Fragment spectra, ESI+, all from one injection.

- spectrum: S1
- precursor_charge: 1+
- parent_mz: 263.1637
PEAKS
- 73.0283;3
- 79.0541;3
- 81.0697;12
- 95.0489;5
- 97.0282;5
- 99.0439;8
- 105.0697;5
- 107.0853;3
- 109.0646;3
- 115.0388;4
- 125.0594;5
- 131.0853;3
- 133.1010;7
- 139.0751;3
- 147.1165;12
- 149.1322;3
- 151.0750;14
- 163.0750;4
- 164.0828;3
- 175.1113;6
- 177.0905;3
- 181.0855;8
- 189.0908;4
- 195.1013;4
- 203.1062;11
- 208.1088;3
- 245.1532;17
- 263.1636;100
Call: Ion formula C16H23O3+; adduct and structure open. Confidence 0.99. Eluted at 268 s.
Peaks:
263.1636: C16H23O3+ (precursor)
245.1532: C16H21O2+ (loss of H2O)
208.1088: C12H16O3+•
203.1062: C13H15O2+ (loss of C3H8O)
195.1013: C11H15O3+ (loss of C5H8)
189.0908: C12H13O2+ (loss of C4H10O)
181.0855: C10H13O3+ (loss of C6H10)
177.0905: C11H13O2+ (loss of C5H10O)
175.1113: C12H15O+ (loss of C4H8O2)
164.0828: C10H12O2+•
163.0750: C10H11O2+
151.0750: C9H11O2+
149.1322: C11H17+
147.1165: C11H15+
139.0751: C8H11O2+
133.1010: C10H13+
131.0853: C10H11+
125.0594: C7H9O2+
115.0388: C5H7O3+
109.0646: C7H9O+
107.0853: C8H11+
105.0697: C8H9+
99.0439: C5H7O2+
97.0282: C5H5O2+
95.0489: C6H7O+
81.0697: C6H9+
79.0541: C6H7+
73.0283: C3H5O2+

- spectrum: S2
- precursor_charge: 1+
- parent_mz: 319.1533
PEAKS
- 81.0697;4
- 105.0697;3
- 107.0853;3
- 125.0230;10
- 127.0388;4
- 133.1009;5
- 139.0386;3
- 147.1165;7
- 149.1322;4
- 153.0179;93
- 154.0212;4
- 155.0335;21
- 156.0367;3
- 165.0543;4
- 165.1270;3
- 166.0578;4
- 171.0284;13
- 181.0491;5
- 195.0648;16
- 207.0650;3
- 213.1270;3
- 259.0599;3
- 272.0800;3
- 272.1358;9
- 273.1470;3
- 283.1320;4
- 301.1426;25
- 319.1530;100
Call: Ion formula C18H23O5+; adduct and structure open. Confidence 1.00. Eluted at 268 s.
Peaks:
319.1530: C18H23O5+ (precursor)
301.1426: C18H21O4+ (loss of H2O)
195.0648: C10H11O4+
181.0491: C9H9O4+
171.0284: C7H7O5+
165.0543: C9H9O3+
155.0335: C7H7O4+
153.0179: C7H5O4+
149.1322: C11H17+
147.1165: C11H15+
133.1009: C10H13+
127.0388: C6H7O3+
125.0230: C6H5O3+
81.0697: C6H9+

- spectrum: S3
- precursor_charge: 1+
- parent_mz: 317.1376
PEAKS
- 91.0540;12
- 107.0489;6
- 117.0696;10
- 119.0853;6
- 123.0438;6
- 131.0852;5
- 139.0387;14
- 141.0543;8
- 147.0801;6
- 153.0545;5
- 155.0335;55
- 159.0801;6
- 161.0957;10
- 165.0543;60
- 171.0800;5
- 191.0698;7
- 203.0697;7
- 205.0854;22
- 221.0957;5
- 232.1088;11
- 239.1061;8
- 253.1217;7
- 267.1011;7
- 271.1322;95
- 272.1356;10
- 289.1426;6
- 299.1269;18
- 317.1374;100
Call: Ion formula C18H21O5+; adduct and structure open. Confidence 1.00. Eluted at 269 s.
Peaks:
317.1374: C18H21O5+ (precursor)
299.1269: C18H19O4+ (loss of H2O)
289.1426: C17H21O4+ (loss of CO)
271.1322: C17H19O3+ (loss of CH2O2)
267.1011: C17H15O3+ (loss of CH6O2)
253.1217: C17H17O2+ (loss of CH2O2 + H2O)
239.1061: C16H15O2+ (loss of C2H6O3)
232.1088: C14H16O3+•
221.0957: C16H13O+ (loss of C2H8O4)
205.0854: C12H13O3+
203.0697: C12H11O3+
191.0698: C11H11O3+
171.0800: C12H11O+
165.0543: C9H9O3+
161.0957: C11H13O+
159.0801: C11H11O+
155.0335: C7H7O4+
153.0545: C8H9O3+
147.0801: C10H11O+
141.0543: C7H9O3+
139.0387: C7H7O3+
131.0852: C10H11+
123.0438: C7H7O2+
119.0853: C9H11+
117.0696: C9H9+
107.0489: C7H7O+
91.0540: C7H7+

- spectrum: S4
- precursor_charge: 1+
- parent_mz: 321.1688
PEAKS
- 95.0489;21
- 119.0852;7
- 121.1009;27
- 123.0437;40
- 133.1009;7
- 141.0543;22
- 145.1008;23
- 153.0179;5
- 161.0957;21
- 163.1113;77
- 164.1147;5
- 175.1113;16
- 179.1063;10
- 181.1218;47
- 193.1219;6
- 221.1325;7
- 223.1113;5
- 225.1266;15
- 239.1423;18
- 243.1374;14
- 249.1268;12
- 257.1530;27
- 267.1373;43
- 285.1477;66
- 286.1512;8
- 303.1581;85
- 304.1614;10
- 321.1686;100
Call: Likely formula C18H24O5 ([M+H]+, ion C18H25O5+). Confidence 0.97. Eluted at 269 s.
Peaks:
321.1686: C18H25O5+ (precursor)
303.1581: C18H23O4+ (loss of H2O)
285.1477: C18H21O3+ (loss of 2 H2O)
267.1373: C18H19O2+ (loss of 3 H2O)
257.1530: C17H21O2+ (loss of CH2O2 + H2O)
249.1268: C18H17O+ (loss of H8O4)
243.1374: C16H19O2+ (loss of C2H6O3)
239.1423: C17H19O+ (loss of CH6O4)
225.1266: C16H17O+ (loss of C2H8O4)
223.1113: C16H15O+ (loss of C2H10O4)
221.1325: C17H17+
193.1219: C12H17O2+
181.1218: C11H17O2+
179.1063: C11H15O2+
175.1113: C12H15O+
163.1113: C11H15O+
161.0957: C11H13O+
153.0179: C7H5O4+
145.1008: C11H13+
141.0543: C7H9O3+
133.1009: C10H13+
123.0437: C7H7O2+
121.1009: C9H13+
119.0852: C9H11+
95.0489: C6H7O+
Structure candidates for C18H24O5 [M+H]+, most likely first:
CC12CCC3C(CCC4(O)C(O)C(=O)C=CC34O)C1CCC2=O, p=4%
Tricycloalternarene L, CC(CCC(=O)O)C1=CCC2(C)OC3=C(CC12)C(=O)CCC3O, p=3%
Tricycloalternarene a, CC(CCC(=O)O)C1=CCC2(C)OC3=C(CC12)C(=O)C(O)CC3, p=3%
other, p=90%

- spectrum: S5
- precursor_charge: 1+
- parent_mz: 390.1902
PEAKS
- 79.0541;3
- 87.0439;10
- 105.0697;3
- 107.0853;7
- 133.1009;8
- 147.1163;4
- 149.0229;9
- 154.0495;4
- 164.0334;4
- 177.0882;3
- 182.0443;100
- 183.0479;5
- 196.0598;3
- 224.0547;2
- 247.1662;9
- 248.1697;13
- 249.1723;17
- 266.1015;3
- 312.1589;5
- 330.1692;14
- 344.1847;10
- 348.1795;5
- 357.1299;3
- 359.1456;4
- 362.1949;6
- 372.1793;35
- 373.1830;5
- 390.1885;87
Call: Likely formula C21H27NO6 ([M+H]+, ion C21H28NO6+). Confidence 0.92. Eluted at 270 s.
Peaks:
390.1885: C21H28NO6+ (precursor)
372.1793: C21H26NO5+ (loss of H2O)
362.1949: C20H28NO5+ (loss of CO)
348.1795: C19H26NO5+ (loss of C2H2O)
344.1847: C20H26NO4+ (loss of CH2O2)
330.1692: C19H24NO4+ (loss of C2H4O2)
312.1589: C19H22NO3+ (loss of C2H6O3)
249.1723: C15H23NO2+•
182.0443: C8H8NO4+
149.0229: C8H5O3+
133.1009: C10H13+
107.0853: C8H11+
87.0439: C4H7O2+

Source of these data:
Species: Alternaria
MS platform: Q Exactive
Sample: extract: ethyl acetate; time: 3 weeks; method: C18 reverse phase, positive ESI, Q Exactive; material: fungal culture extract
Data set: Chemical and Genetic Fungal Diversity
